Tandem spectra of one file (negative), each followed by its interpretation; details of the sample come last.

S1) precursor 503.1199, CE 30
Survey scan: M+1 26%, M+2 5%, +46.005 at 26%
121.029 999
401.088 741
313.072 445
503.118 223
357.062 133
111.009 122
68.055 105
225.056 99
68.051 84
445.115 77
Ion formula C24H23O12-; adduct and structure open. Observed at 696 s.
Annotated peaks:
  111.009 C5H3O3-
  121.029 C7H5O2-
  225.056 C14H9O3-
  313.072 C17H13O6-
  357.062 C18H13O8-
  401.088 C20H17O9-
  445.115 C22H21O10- (C2H2O2 lost)
  503.118 C24H23O12- precursor

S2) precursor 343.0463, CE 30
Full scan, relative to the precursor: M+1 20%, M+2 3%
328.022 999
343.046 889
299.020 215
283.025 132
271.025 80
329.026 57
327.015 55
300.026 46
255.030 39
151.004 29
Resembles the [M-H]- spectrum of 3-O-methylquercetin (COc1c(-c2ccc(O)c(O)c2)oc2cc(O)cc(O)c2c1=O, m/z 315.0510); the precursor differs by +CO. That gives C17H12O8 ([M-H]-). The formula is firmer than the structure. Observed at 697 s.

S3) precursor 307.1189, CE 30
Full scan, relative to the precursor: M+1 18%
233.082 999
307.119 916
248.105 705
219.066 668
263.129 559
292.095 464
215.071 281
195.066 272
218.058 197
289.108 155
Ion formula C16H19O6-; adduct and structure open. Observed at 700 s.
Annotated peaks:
  195.066 C10H11O4-
  215.071 C13H11O3- (C3H8O3 lost)
  218.058 C12H10O4-•
  219.066 C12H11O4- (C4H8O2 lost)
  233.082 C13H13O4- (C3H6O2 lost)
  248.105 C14H16O4-•
  263.129 C15H19O4- (CO2 lost)
  289.108 C16H17O5- (H2O lost)
  292.095 C15H16O6-•
  307.119 C16H19O6- precursor

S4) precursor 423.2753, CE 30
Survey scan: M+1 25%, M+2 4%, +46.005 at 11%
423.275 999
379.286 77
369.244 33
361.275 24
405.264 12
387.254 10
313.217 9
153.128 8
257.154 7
Ion formula C24H39O6-; adduct and structure open. Observed at 701 s.
Annotated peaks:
  153.128 C10H17O-
  313.217 C21H29O2-
  361.275 C23H37O3- (CH2O3 lost)
  369.244 C24H33O3- (3 H2O lost)
  379.286 C23H39O4- (CO2 lost)
  387.254 C24H35O4- (2 H2O lost)
  405.264 C24H37O5- (H2O lost)
  423.275 C24H39O6- precursor

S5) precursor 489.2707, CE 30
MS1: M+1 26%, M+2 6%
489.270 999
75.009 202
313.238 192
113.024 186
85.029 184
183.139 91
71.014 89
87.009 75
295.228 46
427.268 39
C24H41O10-; most likely C24H42O10 as [M-H]-. No structure assigned. Observed at 702 s.
Annotated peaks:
  71.014 C3H3O2-
  75.009 C2H3O3-
  85.029 C4H5O2-
  87.009 C3H3O3-
  113.024 C5H5O3-
  183.139 C11H19O2-
  295.228 C18H31O3-
  313.238 C18H33O4-
  489.270 C24H41O10- precursor
Structure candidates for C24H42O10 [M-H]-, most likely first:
  0.11 9-Hydroxy-10-O-glucuronoside-12Z-octadecenoate, CCCCCC=CCC(OC1OC(C(=O)O)C(O)C(O)C1O)C(O)CCCCCCCC(=O)O
  0.08 12-Hydroxy-13-O-glucuronoside-octadec-9Z-enoate, CCCCCC(O)C(CC=CCCCCCCCC(=O)O)OC1OC(C(=O)O)C(O)C(O)C1O
  0.07 10-Hydroxy-octadec-12Z-enoate-9-glucuronide, CCCCCC=CCC(O)C(CCCCCCCC(=O)O)OC1OC(C(=O)O)C(O)C(O)C1O
  0.03 12-O-Glucuronoside-13-hydroxyoctadec-9Z-enoate, CCCCCC(OC1OC(C(=O)O)C(O)C(O)C1O)C(O)CC=CCCCCCCCC(=O)O
  0.71 none of these

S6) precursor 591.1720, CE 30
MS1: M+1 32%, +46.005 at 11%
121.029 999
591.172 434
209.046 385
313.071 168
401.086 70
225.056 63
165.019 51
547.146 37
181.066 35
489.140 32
C28H31O14-; most likely C28H32O14 as [M-H]-. No structure assigned. Observed at 702 s.
Annotated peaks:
  121.029 C7H5O2-
  165.019 C8H5O4-
  209.046 C10H9O5-
  225.056 C14H9O3-
  313.071 C17H13O6-
  591.172 C28H31O14- precursor

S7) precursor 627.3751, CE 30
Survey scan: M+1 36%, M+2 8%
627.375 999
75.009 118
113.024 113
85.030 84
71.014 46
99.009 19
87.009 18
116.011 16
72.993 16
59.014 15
C33H55O11-; most likely C33H56O11 as [M-H]-. No structure assigned. Likely class: Steroids and steroid derivatives. Observed at 705 s.
Annotated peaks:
  59.014 C2H3O2-
  71.014 C3H3O2-
  72.993 C2HO3-
  75.009 C2H3O3-
  85.030 C4H5O2-
  87.009 C3H3O3-
  99.009 C4H3O3-
  113.024 C5H5O3-
  627.375 C33H55O11- precursor

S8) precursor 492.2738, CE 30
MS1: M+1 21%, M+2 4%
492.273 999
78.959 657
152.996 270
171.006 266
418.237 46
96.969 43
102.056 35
C23H43NO8P-; most likely C23H44NO8P as [M-H]-. No structure assigned. Likely class: Glycerophospholipids. Observed at 706 s.
Annotated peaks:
  78.959 O3P-
  96.969 H2O4P-
  102.056 C4H8NO2-
  152.996 C3H6O5P-
  171.006 C3H8O6P-
  492.273 C23H43NO8P- precursor

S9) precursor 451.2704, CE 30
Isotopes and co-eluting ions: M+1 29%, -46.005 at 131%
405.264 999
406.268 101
Ion formula C25H39O7-; adduct and structure open. Observed at 707 s.
Annotated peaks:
  405.264 C24H37O5- (CH2O2 lost)

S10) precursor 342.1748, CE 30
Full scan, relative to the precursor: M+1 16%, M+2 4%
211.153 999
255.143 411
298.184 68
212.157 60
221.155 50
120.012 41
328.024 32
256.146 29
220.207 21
C17H28NO4S-; most likely C17H29NO4S as [M-H]-. No structure assigned. Observed at 707 s.
Annotated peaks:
  120.012 C3H6NO2S-
  211.153 C13H23S-
  221.155 C14H21O2-
  255.143 C14H23O2S- (C3H5NO2 lost)
  298.184 C16H28NO2S- (CO2 lost)

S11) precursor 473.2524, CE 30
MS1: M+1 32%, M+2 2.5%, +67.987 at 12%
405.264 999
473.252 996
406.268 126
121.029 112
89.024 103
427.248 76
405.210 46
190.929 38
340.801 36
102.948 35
Ion formula C25H38NaO7-; adduct and structure open. Another ion of the same compound would help confirm this. Observed at 708 s.
Annotated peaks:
  89.024 C3H5O3-
  121.029 C7H5O2-
  405.264 C24H37O5- (CHNaO2 lost)
  473.252 C25H38NaO7- precursor

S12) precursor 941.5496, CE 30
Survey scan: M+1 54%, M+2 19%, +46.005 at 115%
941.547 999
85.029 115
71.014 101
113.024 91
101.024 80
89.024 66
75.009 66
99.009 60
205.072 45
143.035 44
C49H81O17-; most likely C49H82O17 as [M-H]-. No structure assigned. Observed at 709 s.
Annotated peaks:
  71.014 C3H3O2-
  75.009 C2H3O3-
  85.029 C4H5O2-
  89.024 C3H5O3-
  99.009 C4H3O3-
  101.024 C4H5O3-
  113.024 C5H5O3-
  143.035 C6H7O4-
  205.072 C8H13O6-
  941.547 C49H81O17- precursor

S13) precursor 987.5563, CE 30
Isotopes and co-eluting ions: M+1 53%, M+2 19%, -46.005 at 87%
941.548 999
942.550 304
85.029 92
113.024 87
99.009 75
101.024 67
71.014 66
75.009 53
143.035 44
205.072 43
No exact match. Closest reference: a known compound, CC1OC(OC2C(OC3C(OC4CCC5(C)C(CCC6(C)C5CC=C5C7CC(C)(C)CC(O)C7(C)CCC56C)C4(C)C)OC(C(=O)O)C(O)C3O)OC(CO)C(O)C2O)C(O)C(O)C1O ([M+HCOO]- 971.5221), shifted by +16.0313 (+CH4). That gives C49H82O17 ([M+HCOO]-). The formula is firmer than the structure. Observed at 709 s.
Annotated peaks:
  85.029 C4H5O2-
  99.009 C4H3O3-
  101.024 C4H5O3-
  113.024 C5H5O3-
  143.035 C6H7O4-
  205.072 C8H13O6-

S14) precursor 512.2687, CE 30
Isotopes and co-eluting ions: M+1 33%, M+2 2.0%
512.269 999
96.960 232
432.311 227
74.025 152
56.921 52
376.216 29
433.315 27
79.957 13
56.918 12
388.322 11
[M-H]- of C26H43NO7S: Sulfoglycolithocholic acid, CC(CCC(=O)NCC(=O)O)C1CCC2C3CCC4CC(OS(=O)(=O)O)CCC4(C)C3CCC12C. Observed at 710 s.
Annotated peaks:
  74.025 C2H4NO2- glycinate
  96.960 HO4S- hydrogen sulfate
  376.216 C18H34NO5S-
  388.322 C25H42NO2-
  432.311 C26H42NO4- (SO3 lost)
  512.269 C26H42NO7S- precursor
Structure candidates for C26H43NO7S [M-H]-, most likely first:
  0.94 Sulfoglycolithocholic acid, CC(CCC(=O)NCC(=O)O)C1CCC2C3CCC4CC(OS(=O)(=O)O)CCC4(C)C3CCC12C
  0.06 none of these

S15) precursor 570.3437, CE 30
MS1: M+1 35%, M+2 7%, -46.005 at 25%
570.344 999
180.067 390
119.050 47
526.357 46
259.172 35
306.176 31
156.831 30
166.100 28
Ion formula C33H48NO7-; adduct and structure open. Likely class: Steroids and steroid derivatives. Observed at 711 s.
Annotated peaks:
  119.050 C8H7O-
  180.067 C9H10NO3-
  570.344 C33H48NO7- precursor

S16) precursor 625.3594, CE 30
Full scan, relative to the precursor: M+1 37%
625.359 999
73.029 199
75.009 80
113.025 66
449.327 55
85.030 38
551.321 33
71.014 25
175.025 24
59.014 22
Ion formula C33H53O11-; adduct and structure open. Likely class: Steroids and steroid derivatives. Observed at 719 s.
Annotated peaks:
  59.014 C2H3O2-
  71.014 C3H3O2-
  73.029 C3H5O2-
  75.009 C2H3O3-
  85.030 C4H5O2-
  113.025 C5H5O3-
  175.025 C6H7O6-
  449.327 C27H45O5-
  551.321 C30H47O9- (C3H6O2 lost)
  625.359 C33H53O11- precursor

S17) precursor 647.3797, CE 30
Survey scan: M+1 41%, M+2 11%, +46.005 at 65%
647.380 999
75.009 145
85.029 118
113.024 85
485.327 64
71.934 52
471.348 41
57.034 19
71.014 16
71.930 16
Level 3: C36H56O10 | [M-H]- | Olean-12-en-28-oic acid, 3-(beta-D-glucopyranuronosyloxy)-23-hydroxy-, (3beta,5xi,9xi,18xi)- or isomer | CC1(C)CCC2(C(=O)O)CCC3(C)C(=CCC4C5(C)CCC(OC6OC(C(=O)O)C(O)C(O)C6O)C(C)(CO)C5CCC43C)C2C1. Observed at 722 s.
Annotated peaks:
  57.034 C3H5O-
  71.014 C3H3O2-
  75.009 C2H3O3-
  85.029 C4H5O2-
  113.024 C5H5O3-
  471.348 C30H47O4-
  647.380 C36H55O10- precursor

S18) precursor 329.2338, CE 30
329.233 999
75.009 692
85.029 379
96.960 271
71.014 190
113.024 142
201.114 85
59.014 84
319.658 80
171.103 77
Ion formula C18H33O5-; adduct and structure open. Observed at 724 s.
Annotated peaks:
  59.014 C2H3O2-
  71.014 C3H3O2-
  75.009 C2H3O3-
  85.029 C4H5O2-
  113.024 C5H5O3-
  171.103 C9H15O3-
  201.114 C10H17O4-
  329.233 C18H33O5- precursor

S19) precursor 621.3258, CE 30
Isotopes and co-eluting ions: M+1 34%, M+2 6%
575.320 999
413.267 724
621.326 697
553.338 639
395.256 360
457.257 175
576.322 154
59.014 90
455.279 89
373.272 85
Ion formula C31H50NaO11-; adduct and structure open. Another ion of the same compound would help confirm this. Observed at 724 s.
Annotated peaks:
  59.014 C2H3O2-
  373.272 C22H38NaO3-
  395.256 C24H36NaO3-
  413.267 C24H38NaO4-
  457.257 C25H38NaO6-
  553.338 C30H49O9- (CHNaO2 lost)
  575.320 C30H48NaO9- (CH2O2 lost)
  621.326 C31H50NaO11- precursor

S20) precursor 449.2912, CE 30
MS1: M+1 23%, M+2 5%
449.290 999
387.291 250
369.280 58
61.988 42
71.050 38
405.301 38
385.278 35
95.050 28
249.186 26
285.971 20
Ion formula C26H41O6-; adduct and structure open. Observed at 725 s.
Annotated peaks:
  71.050 C4H7O-
  95.050 C6H7O-
  249.186 C16H25O2-
  369.280 C25H37O2- (CH4O4 lost)
  387.291 C25H39O3- (CH2O3 lost)
  405.301 C25H41O4- (CO2 lost)
  449.290 C26H41O6- precursor

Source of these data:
Instrument: Thermo Scientific Q Exactive Plus
